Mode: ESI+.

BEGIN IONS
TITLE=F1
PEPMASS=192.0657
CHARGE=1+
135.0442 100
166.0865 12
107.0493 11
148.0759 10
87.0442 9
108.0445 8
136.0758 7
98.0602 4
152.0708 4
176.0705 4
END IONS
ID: Ion formula C10H10NO3+; adduct and structure open. Confidence 0.92. RT = 436 s.
Assigned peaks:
- 87.0442 C4H7O2+ loss of C6H3NO
- 107.0493 C7H7O+ loss of C3H3NO2
- 108.0445 C6H6NO+ loss of C4H4O2
- 135.0442 C8H7O2+ loss of C2H3NO
- 136.0758 C8H10NO+ loss of C2O2
- 148.0759 C9H10NO+ loss of CO2

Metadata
Organism or sample type: Solanum lycopersicum
MS platform: Q Exactive
Method: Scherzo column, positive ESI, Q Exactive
Extract: methanol-water (1:1)
Material: Placenta
Dataset: Tomato Endophyte Positive Mode
Keywords: Tomato, Endophyte
